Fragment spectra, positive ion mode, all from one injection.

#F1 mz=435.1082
(107.0498,37%) (C7H7O+)
(311.0571,26%) (C17H11O6+)
(312.0609,5%)
(323.0564,54%) (C18H11O6+)
(324.0596,11%)
(347.0937,4%) (C21H15O5+)
(371.0933,6%) (C23H15O5+)
(384.0661,7%)
(385.0723,4%) (C23H13O6+)
(399.0872,45%) (C24H15O6+)
(400.0902,12%)
(401.0742,6%)
(402.0753,20%)
(417.0963,100%) (C24H17O7+)
(418.1004,26%)
(419.1030,4%)
(435.1074,16%) (precursor)
Annotation?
Ion C24H19O8+, likely [M+H]+ of C24H18O8; structure open. Eluted at 4.1 min.

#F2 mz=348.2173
(101.0593,6%) (C5H9O2+)
(118.0660,9%) (C8H8N+)
(202.1601,8%) (C14H20N+)
(230.1542,80%) (C15H20NO+)
(231.1575,15%)
(248.1649,20%) (C15H22NO2+)
(249.1694,4%)
(348.2176,100%) (precursor)
Best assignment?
Ion formula C20H30NO4+; adduct and structure open. Eluted at 3.8 min.

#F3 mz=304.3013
(91.0546,100%) (C7H7+)
(92.0558,6%)
(212.2386,75%) (C14H30N+)
(213.2428,19%)
(304.2999,57%) (precursor)
What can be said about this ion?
Benzododecinium, CCCCCCCCCCCC[N+](C)(C)Cc1ccccc1 or a close isomer (C21H38N, [M]+). Class: Benzene and substituted derivatives. Eluted at 6.3 min.
Candidates for C21H38N [M]+, with the chance of each: Benzododecinium, CCCCCCCCCCCC[N+](C)(C)Cc1ccccc1, p=0.95; not listed, p=0.05

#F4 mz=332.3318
(91.0548,64%) (C7H7+)
(92.0599,5%)
(123.0805,8%)
(173.0511,5%)
(240.2697,88%) (C16H34N+)
(241.2713,10%)
(332.3300,100%) (precursor)
Which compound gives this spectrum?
Benzyl-dimethyl-tetradecylammonium, CCCCCCCCCCCCCC[N+](C)(C)Cc1ccccc1 or a close isomer (C23H42N, [M]+). Class: Benzene and substituted derivatives. Eluted at 7.0 min.
Candidates for C23H42N [M]+, with the chance of each: Benzyl-dimethyl-tetradecylammonium, CCCCCCCCCCCCCC[N+](C)(C)Cc1ccccc1, p=0.97; not listed, p=0.03

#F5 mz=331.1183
(107.0497,9%) (C7H7O+)
(145.0657,7%) (C10H9O+)
(173.0592,10%) (C11H9O2+)
(179.0850,6%) (C14H11+)
(197.0973,7%) (C14H13O+)
(207.0810,14%) (C15H11O+)
(210.0683,9%)
(211.0733,5%)
(221.0961,30%) (C16H13O+)
(222.0988,5%)
(225.0910,62%) (C15H13O2+)
(226.0942,9%)
(239.1066,10%) (C16H15O2+)
(249.0914,54%) (C17H13O2+)
(250.0948,10%)
(253.0867,10%) (C16H13O3+)
(267.1017,100%) (C17H15O3+)
(268.1056,17%)
(271.0969,7%) (C16H15O4+)
(277.0861,14%) (C18H13O3+)
(295.0972,27%) (C18H15O4+)
(296.1010,5%)
Best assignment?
Ion C18H19O6+, likely [M+H]+ of C18H18O6; structure open. Eluted at 3.7 min.

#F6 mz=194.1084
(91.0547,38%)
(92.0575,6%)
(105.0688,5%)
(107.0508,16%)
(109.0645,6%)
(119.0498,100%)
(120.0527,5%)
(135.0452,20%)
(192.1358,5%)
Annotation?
Unassigned. Eluted at 4.7 min.

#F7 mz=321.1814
(83.0858,28%) (C6H11+)
(108.0809,95%) (C7H10N+)
(109.0838,7%)
(126.0919,41%) (C7H12NO+)
(127.0949,5%)
(134.0977,5%) (C9H12N+)
(136.0759,80%) (C8H10NO+)
(137.0794,8%)
(150.0916,100%) (C9H12NO+)
(151.0930,6%)
(168.1019,82%) (C9H14NO2+)
(169.1047,9%)
(178.0878,32%) (C10H12NO2+)
(179.0914,5%)
(196.0974,30%) (C10H14NO3+)
(233.1654,8%) (C14H21N2O+)
(259.0850,4%)
(261.1602,7%) (C15H21N2O2+)
(275.1765,10%) (C16H23N2O2+)
(303.1700,4%) (C17H23N2O3+)
What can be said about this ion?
Ion C17H25N2O4+, likely [M+H]+ of C17H24N2O4; structure open. Eluted at 4.0 min.

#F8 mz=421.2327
(95.0856,3%) (C7H11+)
(141.0880,4%) (C6H14NaO2+)
(146.9827,55%) (C2H5NaO4P+)
(147.1196,3%)
(181.0839,4%)
(203.0443,13%) (C6H13NaO4P+)
(221.0557,27%) (C6H15NaO5P+)
(222.0581,3%)
(237.1102,6%)
(286.1203,4%)
(321.1454,63%) (C12H27NaO6P+)
(322.1552,6%)
(323.1496,3%)
(333.1714,5%)
(351.1887,9%)
(369.1953,8%)
(419.1831,41%)
(419.2870,3%)
(421.2331,100%) (precursor)
What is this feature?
Ion C18H39NaO7P+, likely [M+Na]+ of C18H39O7P; structure open. Class: Organic phosphoric acids and derivatives. Eluted at 6.6 min.
Candidates for C18H39O7P [M+Na]+, with the chance of each: Tri(butoxyethyl)phosphate, CCCCOCCOP(=O)(OCCOCCCC)OCCOCCCC, p=0.16; not listed, p=0.84

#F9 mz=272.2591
(86.0607,12%) (C4H8NO+)
(100.0762,14%) (C5H10NO+)
(104.0711,5%) (C4H10NO2+)
(118.0891,5%)
(212.2383,5%) (C14H30N+)
(254.2484,100%) (C16H32NO+)
(255.2538,16%)
(256.2639,6%)
(272.2560,15%) (precursor)
Identity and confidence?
Ion C16H34NO2+, likely [M+H]+ of C16H33NO2; structure open. Eluted at 5.3 min.
Candidates for C16H33NO2 [M+H]+, with the chance of each: CCCCCCCCCCCCN1CCOC(O)C1 (in silico), p=0.11; not listed, p=0.89

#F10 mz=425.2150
(123.0424,49%)
(137.0580,20%)
(151.0733,18%) (C7H12NaO2+)
(163.0728,17%) (C8H12NaO2+)
(177.0880,17%) (C9H14NaO2+)
(179.0671,42%) (C8H12NaO3+)
(179.1046,10%) (C9H16NaO2+)
(181.0840,37%)
(193.0832,32%) (C9H14NaO3+)
(195.0990,41%) (C9H16NaO3+)
(197.0793,14%) (C8H14NaO4+)
(209.0777,15%) (C9H14NaO4+)
(211.0908,8%)
(221.1156,14%) (C11H18NaO3+)
(223.0930,29%) (C10H16NaO4+)
(235.1319,27%)
(237.1108,100%)
(238.1126,8%)
(239.0889,13%) (C10H16NaO5+)
(251.0890,10%) (C11H16NaO5+)
(251.1268,17%)
(253.1077,9%) (C13H17O5+)
(253.1383,10%)
(255.1170,16%)
(265.1067,8%) (C12H18NaO5+)
(277.1425,13%) (C14H22NaO4+)
(293.1346,15%) (C14H22NaO5+)
(295.1517,49%) (C14H24NaO5+)
(307.1446,10%)
(311.1461,8%) (C14H24NaO6+)
(349.1648,9%)
(365.1896,13%)
(367.2099,9%)
(423.2014,12%)
(423.2350,13%)
(425.2211,11%)
Best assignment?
Ion C20H34NaO8+, likely [M+Na]+ of C20H34O8; structure open. Eluted at 10.6 min.

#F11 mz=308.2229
(91.0566,3%)
(93.0710,4%) (C7H9+)
(122.0601,8%) (C7H8NO+)
(123.0683,6%)
(136.0765,8%) (C8H10NO+)
(159.1166,3%) (C12H15+)
(179.1318,14%)
(180.1354,3%)
(192.1367,6%)
(262.2191,11%) (C17H28NO+)
(263.2238,4%)
(290.2120,71%) (C18H28NO2+)
(291.2169,13%)
(308.2224,100%) (precursor)
Which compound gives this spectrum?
Ion C18H30NO3+, likely [M+H]+ of C18H29NO3; structure open. Eluted at 4.2 min.

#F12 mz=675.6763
(83.0860,4%) (C6H11+)
(95.0871,5%) (C7H11+)
(111.1162,7%) (C8H15+)
(123.0424,12%)
(135.1198,10%)
(137.0568,5%)
(149.1318,7%) (C11H17+)
(163.1483,5%) (C12H19+)
(183.0663,7%)
(197.0792,7%)
(205.1956,4%) (C15H25+)
(209.0795,6%)
(226.2176,4%) (C14H28NO+)
(240.2341,5%) (C15H30NO+)
(255.1227,5%)
(268.2659,5%) (C17H34NO+)
(282.2791,5%) (C18H36NO+)
(296.2948,5%) (C19H38NO+)
(303.3062,16%) (C22H39+)
(321.3157,21%) (C22H41O+)
(322.3178,6%)
(329.1550,5%)
(337.1278,5%)
(338.3417,100%) (C22H44NO+)
(339.1410,6%)
(339.3439,18%)
(367.1727,4%)
(369.1885,4%)
(385.1866,4%)
Which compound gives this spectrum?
Ion formula C44H87N2O2+; adduct and structure open. Class: Fatty Acyls. Eluted at 9.1 min.

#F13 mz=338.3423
(69.0708,43%) (C5H9+)
(71.0863,19%) (C5H11+)
(79.0544,15%) (C6H7+)
(81.0702,36%) (C6H9+)
(83.0860,100%) (C6H11+)
(85.1013,14%) (C6H13+)
(86.0605,23%) (C4H8NO+)
(93.0701,60%) (C7H9+)
(95.0860,74%) (C7H11+)
(97.0656,50%) (C6H9O+)
(97.1013,100%) (C7H13+)
(100.0762,60%) (C5H10NO+)
(107.0858,59%) (C8H11+)
(109.1016,45%) (C8H13+)
(111.0806,52%) (C7H11O+)
(111.1174,34%) (C8H15+)
(114.0914,66%) (C6H12NO+)
(121.1018,78%) (C9H13+)
(123.1167,24%) (C9H15+)
(125.0968,37%) (C8H13O+)
(128.1075,39%) (C7H14NO+)
(135.1171,99%) (C10H15+)
(139.1121,38%) (C9H15O+)
(142.1234,24%) (C8H16NO+)
(149.1327,61%) (C11H17+)
(153.1281,22%) (C10H17O+)
(156.1386,22%) (C9H18NO+)
(163.1486,37%) (C12H19+)
(167.1429,17%) (C11H19O+)
(170.1551,12%) (C10H20NO+)
(177.1637,23%) (C13H21+)
(198.1856,13%) (C12H24NO+)
(296.3320,21%) (C20H42N+)
(303.3047,37%) (C22H39+)
(321.3169,32%) (C22H41O+)
(338.3416,68%) (precursor)
Identity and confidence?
Ion formula C22H44NO+; adduct and structure open. Eluted at 9.1 min.

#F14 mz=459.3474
(95.0859,18%) (C7H11+)
(105.0697,13%) (C8H9+)
(107.0857,25%) (C8H11+)
(109.1020,20%) (C8H13+)
(119.0853,35%) (C9H11+)
(121.1023,27%) (C9H13+)
(123.0421,14%)
(123.1163,12%) (C9H15+)
(133.1004,13%) (C10H13+)
(135.1179,16%) (C10H15+)
(145.1004,20%) (C11H13+)
(147.1176,26%) (C11H15+)
(149.1342,17%) (C11H17+)
(159.1165,27%) (C12H15+)
(161.1326,29%) (C12H17+)
(163.1499,14%) (C12H19+)
(173.1322,33%) (C13H17+)
(175.1475,26%) (C13H19+)
(177.1632,38%) (C13H21+)
(187.1487,100%) (C14H19+)
(188.1520,18%)
(189.1637,30%) (C14H21+)
(201.1648,48%) (C15H21+)
(203.1785,18%) (C15H23+)
(205.1247,11%)
(205.1607,20%) (C14H21O+)
(219.1386,12%) (C14H19O2+)
(233.1548,96%) (C15H21O2+)
(234.1573,14%)
(247.1714,26%) (C16H23O2+)
(285.2431,80%) (C17H33O3+)
(286.2477,17%)
(395.3320,22%) (C28H43O+)
(419.2134,15%)
(441.3381,11%) (C29H45O3+)
(457.3273,14%)
Annotation?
Ion C29H47O4+, likely [M+H]+ of C29H46O4; structure open. Class: Prenol lipids. Eluted at 6.0 min.

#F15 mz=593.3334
(343.1664,29%) (C19H23N2O4+)
(344.1736,67%)
(345.1810,58%) (C19H25N2O4+)
(346.1840,10%)
(468.2500,11%) (C26H34N3O5+)
(469.2560,10%) (C28H37O6+)
(470.2652,100%) (C26H36N3O5+)
(471.2680,24%)
(593.3336,23%) (precursor)
Which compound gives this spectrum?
Ion C33H45N4O6+, likely [M+H]+ of C33H44N4O6; structure open. Class: Tetrapyrroles and derivatives. Eluted at 4.2 min.
Candidates for C33H44N4O6 [M+H]+, with the chance of each: Urobilinogen, CCC1=C(C)C(Cc2[nH]c(Cc3[nH]c(CC4NC(=O)C(C)=C4CC)c(C)c3CCC(=O)O)c(CCC(=O)O)c2C)NC1=O, p=0.49; CCC1=C(C)C(Cc2[nH]c(Cc3[nH]c(CC4NC(=O)C(CC)=C4C)c(C)c3CCC(=O)O)c(CCC(=O)O)c2C)NC1=O, p=0.03; CCC=C(C)C(Cc1[nH]c(C=C2N=C(CC3NC(=O)C(C)=C3CC)C(C)=C2CCC(=O)O)c(CCC(=O)O)c1C)NC=O, p=0.03; not listed, p=0.45

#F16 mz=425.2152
(121.0620,12%) (C6H10NaO+)
(123.0422,35%)
(137.0572,15%)
(151.0733,12%) (C7H12NaO2+)
(163.0742,13%) (C8H12NaO2+)
(165.0525,8%) (C7H10NaO3+)
(177.0894,14%) (C9H14NaO2+)
(179.0691,39%) (C8H12NaO3+)
(179.1042,12%) (C9H16NaO2+)
(181.0845,33%)
(183.0656,11%) (C9H11O4+)
(193.0832,20%) (C9H14NaO3+)
(195.0989,32%) (C9H16NaO3+)
(197.0786,9%) (C8H14NaO4+)
(205.0846,10%) (C10H14NaO3+)
(209.0786,21%) (C9H14NaO4+)
(221.1176,8%) (C13H17O3+)
(223.0941,25%) (C10H16NaO4+)
(235.1291,22%)
(237.1099,100%)
(238.1129,14%)
(239.0915,7%)
(253.1036,9%) (C11H18NaO5+)
(253.1448,16%) (C14H21O4+)
(255.1216,13%)
(267.1200,8%) (C12H20NaO5+)
(293.1366,16%) (C14H22NaO5+)
(295.1518,41%) (C14H24NaO5+)
(307.1530,7%)
(309.1323,10%) (C14H22NaO6+)
(351.1800,9%)
(365.1905,9%)
(365.2251,7%)
(423.2015,16%)
(423.2355,16%)
(425.2153,21%) (precursor)
Which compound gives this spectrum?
Ion C20H34NaO8+, likely [M+Na]+ of C20H34O8; structure open. Eluted at 11.2 min.

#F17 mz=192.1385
(65.0379,8%) (C5H5+)
(91.0551,76%) (C7H7+)
(92.0579,10%)
(107.0509,7%)
(109.0648,16%) (C7H9O+)
(118.0670,6%)
(119.0497,100%) (C8H7O+)
(120.0564,6%)
(135.0446,11%)
(192.1364,10%)
What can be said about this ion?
Ion formula C12H18NO+; adduct and structure open. Class: Benzene and substituted derivatives. Eluted at 4.7 min.

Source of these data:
Organism: Rhinoceros unicornis
MS platform: maXis
Study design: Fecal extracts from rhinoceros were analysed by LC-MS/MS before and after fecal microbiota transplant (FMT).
Extract: methanol
Method: maXis C18 UHPLC positive
Material: feces
Title: SD Zoo - Rhino FMT - Maxis
MassIVE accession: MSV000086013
